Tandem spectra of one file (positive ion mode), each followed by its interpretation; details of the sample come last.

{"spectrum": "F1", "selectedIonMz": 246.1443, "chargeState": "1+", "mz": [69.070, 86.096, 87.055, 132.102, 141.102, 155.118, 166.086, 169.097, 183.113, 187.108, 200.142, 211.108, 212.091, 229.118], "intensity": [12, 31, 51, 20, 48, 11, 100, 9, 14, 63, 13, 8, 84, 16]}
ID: Fragments: 187.108 C8H15N2O3+, 166.086 C9H12NO2+, 87.055 C3H7N2O+. Ion C10H20N3O4+, likely [M+H]+ of C10H19N3O4; structure open. Likely class: Carboxylic acids and derivatives. Estimated probability 0.97. Retention 2.4 min.
Possible structures for C10H19N3O4 [M+H]+ (probability): 18% Asparaginyl-Isoleucine, CCC(C)C(NC(=O)C(N)CC(N)=O)C(=O)O; 4% Asn-Leu, CC(C)CC(NC(=O)C(N)CC(N)=O)C(=O)O; 78% something else

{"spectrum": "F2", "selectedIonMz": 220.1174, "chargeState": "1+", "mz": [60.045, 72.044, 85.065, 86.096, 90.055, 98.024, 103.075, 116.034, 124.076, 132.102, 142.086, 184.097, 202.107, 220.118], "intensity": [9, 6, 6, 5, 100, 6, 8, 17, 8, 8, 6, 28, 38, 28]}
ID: Losses: H2O (water) to 202.107, H4O2 (two waters) to 184.097. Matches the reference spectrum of pantothenic acid. Formula C9H17NO5, ion [M+H]+, structure CC(C)(CO)C(O)C(=O)NCCC(=O)O. Belongs to Organic oxygen compounds > Organooxygen compounds. Retention 2.4 min.

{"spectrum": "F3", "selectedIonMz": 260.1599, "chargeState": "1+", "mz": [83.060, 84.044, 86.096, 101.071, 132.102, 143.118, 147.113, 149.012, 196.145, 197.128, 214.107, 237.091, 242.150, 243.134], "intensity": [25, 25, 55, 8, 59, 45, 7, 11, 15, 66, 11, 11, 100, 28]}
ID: Fragments: 243.134 C11H19N2O4+, 242.150 C11H20N3O3+, 197.128 C10H17N2O2+, 143.118 C7H15N2O+, 132.102 C6H14NO2+, 86.096 C5H12N+. Ion C11H22N3O4+, likely [M+H]+ of C11H21N3O4; structure open. Likely class: Carboxylic acids and derivatives. Estimated probability 0.97. Retention 2.4 min.
Possible structures for C11H21N3O4 [M+H]+ (probability): 10% Gln-Ile, CCC(C)C(NC(=O)C(N)CCC(N)=O)C(=O)O; 6% Gln-Leu, CC(C)CC(NC(=O)C(N)CCC(N)=O)C(=O)O; 84% something else

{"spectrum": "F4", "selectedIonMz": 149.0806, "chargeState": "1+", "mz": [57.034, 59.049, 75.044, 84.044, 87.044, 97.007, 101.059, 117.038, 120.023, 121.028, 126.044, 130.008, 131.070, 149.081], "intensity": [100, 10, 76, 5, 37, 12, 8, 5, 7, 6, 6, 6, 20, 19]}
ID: Peaks explained: 75.044 C3H7O2+, 57.034 C3H5O+. Ion formula C6H13O4+; adduct and structure open. Estimated probability 0.99. Retention 2.4 min.

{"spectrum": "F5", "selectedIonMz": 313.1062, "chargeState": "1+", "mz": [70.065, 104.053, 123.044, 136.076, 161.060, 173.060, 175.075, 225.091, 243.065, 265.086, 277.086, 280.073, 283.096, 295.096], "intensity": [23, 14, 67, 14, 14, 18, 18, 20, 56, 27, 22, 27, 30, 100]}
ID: Formula only (level 4): ion C18H17O5+; adduct uncertain. Retention 2.6 min.

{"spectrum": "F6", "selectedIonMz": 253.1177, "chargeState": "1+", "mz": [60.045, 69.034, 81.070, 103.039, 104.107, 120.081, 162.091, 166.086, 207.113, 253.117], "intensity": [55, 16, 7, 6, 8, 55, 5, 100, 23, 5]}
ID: Losses: CH2O2 (formic acid (or H2O + CO)) to 207.113, C3H5NO2 (a serine residue) to 166.086. Marker ions: 120.081 phenylalanine immonium. Formula C12H16N2O4, ion [M+H]+. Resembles Ser-phe (NC(CO)C(=O)NC(Cc1ccccc1)C(=O)O) but not peak for peak; possibly an isomer. Compound class: Carboxylic acids and derivatives. Retention 2.6 min.

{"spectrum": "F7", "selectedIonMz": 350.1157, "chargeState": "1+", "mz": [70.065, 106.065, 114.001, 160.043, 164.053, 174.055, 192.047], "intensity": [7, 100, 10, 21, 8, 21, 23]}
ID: Peaks explained: 192.047 C10H10NOS+, 174.055 C10H8NO2+, 160.043 C6H10NO2S+, 106.065 C7H8N+. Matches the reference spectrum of Ampicillin. Formula C16H19N3O4S, ion [M+H]+, structure c1ccccc1C(N)C(O)=NC1C(=O)N2C1SC(C)(C)C2C(=O)O. No standard was run, so an isomer is possible. (Lactams). Retention 2.9 min.

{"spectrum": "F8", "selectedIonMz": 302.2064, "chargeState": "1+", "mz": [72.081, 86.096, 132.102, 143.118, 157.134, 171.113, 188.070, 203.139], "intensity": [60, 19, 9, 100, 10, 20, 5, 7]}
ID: Assigned ions: 171.113 C8H15N2O2+, 143.118 C7H15N2O+, 72.081 C4H10N+. Ion C14H28N3O4+, likely [M+H]+ of C14H27N3O4; structure open. Estimated probability 0.99. Retention 3.0 min.
Possible structures for C14H27N3O4 [M+H]+ (probability): 18% Ala-Val-Ile, CCC(C)C(NC(=O)C(NC(=O)C(C)N)C(C)C)C(=O)O; 12% Ala-Val-Leu, CC(C)CC(NC(=O)C(NC(=O)C(C)N)C(C)C)C(=O)O; 70% something else

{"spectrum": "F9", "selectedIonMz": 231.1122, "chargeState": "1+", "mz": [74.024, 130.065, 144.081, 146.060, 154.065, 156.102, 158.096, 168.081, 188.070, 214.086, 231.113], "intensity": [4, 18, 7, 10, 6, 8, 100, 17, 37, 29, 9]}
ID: Losses: H3N (ammonia) to 214.086. C13H14N2O2, seen as [M+H]+. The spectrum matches Tetrahydroharman-3-carboxylic acid, CC1NC(C(=O)O)Cc2c1[nH]c1ccccc21 (MSI level 2). (Alkaloids and derivatives > Harmala alkaloids). Retention 3.0 min.

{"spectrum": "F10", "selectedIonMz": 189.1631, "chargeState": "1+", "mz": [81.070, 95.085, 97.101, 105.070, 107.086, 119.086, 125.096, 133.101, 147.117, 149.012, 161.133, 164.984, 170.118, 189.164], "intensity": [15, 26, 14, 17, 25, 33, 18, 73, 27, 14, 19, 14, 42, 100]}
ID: Assigned ions: 161.133 C12H17+, 147.117 C11H15+, 133.101 C10H13+, 119.086 C9H11+, 107.086 C8H11+, 95.085 C7H11+. Ion formula C14H21+; adduct and structure open. Estimated probability 0.99. Retention 3.3 min.

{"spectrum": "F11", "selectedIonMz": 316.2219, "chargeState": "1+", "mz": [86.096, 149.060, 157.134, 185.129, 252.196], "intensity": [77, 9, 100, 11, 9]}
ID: Ion C15H30N3O4+, likely [M+H]+ of C15H29N3O4; structure open. Estimated probability 0.96. Retention 3.4 min.
Possible structures for C15H29N3O4 [M+H]+ (probability): 8% Ala-Ile-Ile, CCC(C)C(NC(=O)C(NC(=O)C(C)N)C(C)CC)C(=O)O; 6% Ala-Ile-Leu, CCC(C)C(NC(=O)C(C)N)C(=O)NC(CC(C)C)C(=O)O; 5% Ala-Leu-Ile, CCC(C)C(NC(=O)C(CC(C)C)NC(=O)C(C)N)C(=O)O; 3% Ala-Leu-Leu, CC(C)CC(NC(=O)C(CC(C)C)NC(=O)C(C)N)C(=O)O; 78% something else

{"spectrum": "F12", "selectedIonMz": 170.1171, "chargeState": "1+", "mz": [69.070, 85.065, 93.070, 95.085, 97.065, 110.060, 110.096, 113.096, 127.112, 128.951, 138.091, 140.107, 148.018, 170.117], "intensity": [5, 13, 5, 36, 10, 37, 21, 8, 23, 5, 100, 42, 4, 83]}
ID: Assigned ions: 140.107 C8H14NO+, 138.091 C8H12NO+. Ion formula C9H16NO2+; adduct and structure open. Estimated probability 0.93. Retention 3.4 min.

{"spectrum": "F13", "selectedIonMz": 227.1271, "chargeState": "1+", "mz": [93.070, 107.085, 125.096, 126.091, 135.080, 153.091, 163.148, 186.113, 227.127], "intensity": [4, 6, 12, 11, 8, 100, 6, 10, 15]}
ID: Peaks explained: 153.091 C9H13O2+, 125.096 C8H13O+. Ion formula C12H19O4+; adduct and structure open. Estimated probability 0.99. Retention 3.5 min.

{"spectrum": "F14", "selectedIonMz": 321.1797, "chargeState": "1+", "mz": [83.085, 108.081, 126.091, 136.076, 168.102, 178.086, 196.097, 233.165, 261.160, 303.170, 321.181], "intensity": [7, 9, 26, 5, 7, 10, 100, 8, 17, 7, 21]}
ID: Assigned ions: 261.160 C15H21N2O2+, 196.097 C10H14NO3+, 126.091 C7H12NO+. Ion formula probably C17H25N2O4+. Estimated probability 0.81. Retention 3.6 min.

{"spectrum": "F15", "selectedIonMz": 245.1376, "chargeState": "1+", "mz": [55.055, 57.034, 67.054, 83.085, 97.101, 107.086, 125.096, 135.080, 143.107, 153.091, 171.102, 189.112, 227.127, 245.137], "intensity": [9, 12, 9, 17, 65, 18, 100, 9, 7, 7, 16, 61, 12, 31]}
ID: Peaks explained: 125.096 C8H13O+, 97.101 C7H13+. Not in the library, but it fragments like Diethyl 2-methyl-3-oxosuccinate (CCOC(=O)C(=O)C(C)C(=O)OCC) offset by +42.0470 = +C3H6. That gives C12H20O5 ([M+H]+). Treat the relationship as a lead only. Retention 3.7 min.

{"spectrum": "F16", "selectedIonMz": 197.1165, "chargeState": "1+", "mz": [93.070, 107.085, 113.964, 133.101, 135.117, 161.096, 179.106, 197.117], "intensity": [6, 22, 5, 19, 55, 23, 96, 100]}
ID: The precursor loses H2O (water) to 179.106. Putatively Loliolide (C11H16O3, [M+H]+): CC1(C)CC(O)CC2(C)OC(=O)C=C12. (Organoheterocyclic compounds / Benzofurans). Retention 3.9 min.

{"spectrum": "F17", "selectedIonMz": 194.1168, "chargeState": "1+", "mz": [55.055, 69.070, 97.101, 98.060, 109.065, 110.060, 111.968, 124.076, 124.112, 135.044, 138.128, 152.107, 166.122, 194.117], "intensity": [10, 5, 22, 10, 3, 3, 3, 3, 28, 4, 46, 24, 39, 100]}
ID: Fragment formulas: 166.122 C10H16NO+, 152.107 C9H14NO+, 138.128 C9H16N+, 124.112 C8H14N+. Ion formula C11H16NO2+; adduct and structure open. Estimated probability 0.92. Retention 3.9 min.

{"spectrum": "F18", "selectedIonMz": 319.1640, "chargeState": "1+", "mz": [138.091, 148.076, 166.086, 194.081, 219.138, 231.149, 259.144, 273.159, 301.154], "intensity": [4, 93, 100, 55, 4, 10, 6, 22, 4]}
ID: Peaks explained: 273.159 C16H21N2O2+, 194.081 C10H12NO3+, 166.086 C9H12NO2+, 148.076 C9H10NO+. Ion C17H23N2O4+, likely [M+H]+ of C17H22N2O4; structure open. Estimated probability 0.94. Retention 4.0 min.

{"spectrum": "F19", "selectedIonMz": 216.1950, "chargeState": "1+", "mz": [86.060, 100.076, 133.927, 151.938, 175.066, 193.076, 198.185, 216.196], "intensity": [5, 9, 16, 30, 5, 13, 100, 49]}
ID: Main product ions: 198.185 C12H24NO+, 100.076 C5H10NO+, 86.060 C4H8NO+. Ion C12H26NO2+, likely [M+H]+ of C12H25NO2; structure open. Estimated probability 0.92. Retention 4.1 min.

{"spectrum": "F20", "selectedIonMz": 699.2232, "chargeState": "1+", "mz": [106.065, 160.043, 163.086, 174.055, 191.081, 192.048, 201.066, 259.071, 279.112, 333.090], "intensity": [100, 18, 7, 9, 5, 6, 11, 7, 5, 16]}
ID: Fragments: 192.048 C10H10NOS+, 191.081 C10H11N2O2+, 174.055 C10H8NO2+, 163.086 C9H11N2O+, 160.043 C6H10NO2S+, 106.065 C7H8N+. Ion formula C32H39N6O8S2+; adduct and structure open. Estimated probability 0.99. Retention 4.1 min.

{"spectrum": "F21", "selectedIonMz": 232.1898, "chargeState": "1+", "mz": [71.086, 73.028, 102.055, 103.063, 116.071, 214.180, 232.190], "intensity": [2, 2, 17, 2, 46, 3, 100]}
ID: Assigned ions: 214.180 C12H24NO2+, 116.071 C5H10NO2+, 102.055 C4H8NO2+. Ion C12H26NO3+, likely [M+H]+ of C12H25NO3; structure open. Estimated probability 0.88. Retention 4.1 min.

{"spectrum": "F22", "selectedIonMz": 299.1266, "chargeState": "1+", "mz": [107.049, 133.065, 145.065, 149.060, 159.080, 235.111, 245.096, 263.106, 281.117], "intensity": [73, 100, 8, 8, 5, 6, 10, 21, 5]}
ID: Losses: H4O2 (two waters) to 263.106. [M+H]+ of Enterolactone (C18H18O4); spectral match. O=C1OCC(Cc2cccc(O)c2)C1Cc1cccc(O)c1 Stereochemistry is not determined. Retention 4.1 min.

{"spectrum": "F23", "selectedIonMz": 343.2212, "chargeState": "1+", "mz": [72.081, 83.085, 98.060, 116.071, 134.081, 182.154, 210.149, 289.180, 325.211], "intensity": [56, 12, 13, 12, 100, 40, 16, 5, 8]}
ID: Assigned ions: 134.081 C5H12NO3+, 72.081 C4H10N+. Ion formula probably C17H31N2O5+. Estimated probability 0.80. Retention 4.1 min.

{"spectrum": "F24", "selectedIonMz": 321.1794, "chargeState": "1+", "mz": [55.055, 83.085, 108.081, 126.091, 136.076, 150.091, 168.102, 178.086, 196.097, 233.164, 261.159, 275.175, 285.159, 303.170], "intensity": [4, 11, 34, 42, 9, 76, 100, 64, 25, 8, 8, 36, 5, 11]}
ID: Main product ions: 168.102 C9H14NO2+, 150.091 C9H12NO+. Ion C17H25N2O4+, likely [M+H]+ of C17H24N2O4; structure open. Estimated probability 0.92. Retention 4.2 min.

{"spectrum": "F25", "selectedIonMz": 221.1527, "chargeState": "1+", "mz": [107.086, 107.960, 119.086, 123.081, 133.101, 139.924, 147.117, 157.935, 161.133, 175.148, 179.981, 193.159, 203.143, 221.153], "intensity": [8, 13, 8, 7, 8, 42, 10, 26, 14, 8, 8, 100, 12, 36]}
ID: Assigned ions: 203.143 C14H19O+, 193.159 C13H21O+, 161.133 C12H17+, 147.117 C11H15+. Ion formula C14H21O2+; adduct and structure open. Estimated probability 1.00. Retention 4.4 min.

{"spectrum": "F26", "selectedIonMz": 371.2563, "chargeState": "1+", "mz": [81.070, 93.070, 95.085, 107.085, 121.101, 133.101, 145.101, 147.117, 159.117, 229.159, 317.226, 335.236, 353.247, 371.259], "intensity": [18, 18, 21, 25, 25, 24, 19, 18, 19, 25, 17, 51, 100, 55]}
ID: Fragments: 353.247 C24H33O2+, 335.236 C24H31O+. Ion formula C24H35O3+; adduct and structure open. Likely class: Steroids and steroid derivatives. Estimated probability 1.00. Retention 4.5 min.

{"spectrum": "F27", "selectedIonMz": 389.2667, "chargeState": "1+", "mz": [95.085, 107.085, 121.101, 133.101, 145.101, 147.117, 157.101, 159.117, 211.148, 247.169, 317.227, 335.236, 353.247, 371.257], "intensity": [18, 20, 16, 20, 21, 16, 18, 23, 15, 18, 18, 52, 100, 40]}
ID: Fragment formulas: 353.247 C24H33O2+, 335.236 C24H31O+. Ion formula C24H37O4+; adduct and structure open. Likely class: Steroids and steroid derivatives. Estimated probability 1.00. Retention 4.5 min.

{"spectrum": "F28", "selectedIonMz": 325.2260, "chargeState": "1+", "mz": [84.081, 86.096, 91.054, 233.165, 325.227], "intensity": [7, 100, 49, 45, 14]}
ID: Fragment formulas: 91.054 C7H7+, 86.096 C5H12N+. Denatonium, C21H29N2O, [M]+, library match (level 2). SMILES CC[N+](CC)(CC(=O)Nc1c(C)cccc1C)Cc1ccccc1. Compound class: Carboxylic acids and derivatives. Retention 4.5 min.

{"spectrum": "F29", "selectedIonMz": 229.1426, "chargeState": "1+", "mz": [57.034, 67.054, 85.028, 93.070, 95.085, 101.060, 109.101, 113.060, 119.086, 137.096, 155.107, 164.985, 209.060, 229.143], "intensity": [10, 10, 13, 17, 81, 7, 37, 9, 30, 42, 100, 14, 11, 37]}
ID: Assigned ions: 155.107 C9H15O2+, 137.096 C9H13O+, 95.085 C7H11+. Ion C12H21O4+, likely [M+H]+ of C12H20O4; structure open. Estimated probability 0.94. Retention 4.5 min.

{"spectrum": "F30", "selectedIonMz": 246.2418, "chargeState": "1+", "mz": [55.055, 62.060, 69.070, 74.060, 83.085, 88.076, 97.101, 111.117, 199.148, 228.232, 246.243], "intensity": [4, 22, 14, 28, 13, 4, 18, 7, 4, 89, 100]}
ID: Fragments: 228.232 C14H30NO+, 97.101 C7H13+, 83.085 C6H11+, 74.060 C3H8NO+, 69.070 C5H9+, 62.060 C2H8NO+. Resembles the [M+H]+ spectrum of N-(10-hydroxy-10-methylundecyl)acetamide (CC(=O)NCCCCCCCCCC(C)(C)O, m/z 244.2271); the precursor differs by +H2. Ion C14H32NO2+, neutral C14H31NO2. Treat the relationship as a lead only. Retention 4.5 min.

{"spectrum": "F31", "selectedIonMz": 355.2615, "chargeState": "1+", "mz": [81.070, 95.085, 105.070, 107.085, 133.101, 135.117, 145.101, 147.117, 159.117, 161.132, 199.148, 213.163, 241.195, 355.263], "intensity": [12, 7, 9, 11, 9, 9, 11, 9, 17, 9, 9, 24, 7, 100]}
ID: Fragments: 213.163 C16H21+, 159.117 C12H15+, 81.070 C6H9+. Ion formula C24H35O2+; adduct and structure open. Likely class: Steroids and steroid derivatives. Estimated probability 1.00. Retention 4.6 min.

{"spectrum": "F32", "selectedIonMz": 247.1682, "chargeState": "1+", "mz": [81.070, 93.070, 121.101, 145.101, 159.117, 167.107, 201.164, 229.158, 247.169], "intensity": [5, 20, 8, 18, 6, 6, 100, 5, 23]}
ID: Main product ions: 201.164 C15H21+, 145.101 C11H13+, 93.070 C7H9+. Ion formula C16H23O2+; adduct and structure open. Estimated probability 1.00. Retention 4.6 min.

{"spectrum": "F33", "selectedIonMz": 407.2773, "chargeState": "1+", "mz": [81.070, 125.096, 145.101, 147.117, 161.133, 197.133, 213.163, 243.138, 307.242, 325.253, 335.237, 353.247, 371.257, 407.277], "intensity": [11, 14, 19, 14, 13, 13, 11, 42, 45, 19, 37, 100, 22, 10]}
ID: Fragment formulas: 353.247 C24H33O2+, 307.242 C23H31+. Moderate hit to 3-alpha-7-beta-12-keto, CC(CCC(=O)O)C1CCC2C3C(O)CC4CC(O)CCC4(C)C3CC(=O)C12C; C24H38O5 as [M+H]+. The formula is firmer than the structure. Compound class: Steroids and steroid derivatives. Retention 4.6 min.

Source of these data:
Sample origin: Mandrillus sphinx
Mass spectrometer: Q Exactive
Preparation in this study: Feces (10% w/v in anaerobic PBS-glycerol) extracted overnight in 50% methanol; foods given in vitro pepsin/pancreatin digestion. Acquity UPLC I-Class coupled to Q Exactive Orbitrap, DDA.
Material: feces
Extract: 50% methanol
Method: LC-MS/MS, Q Exactive, DDA
Data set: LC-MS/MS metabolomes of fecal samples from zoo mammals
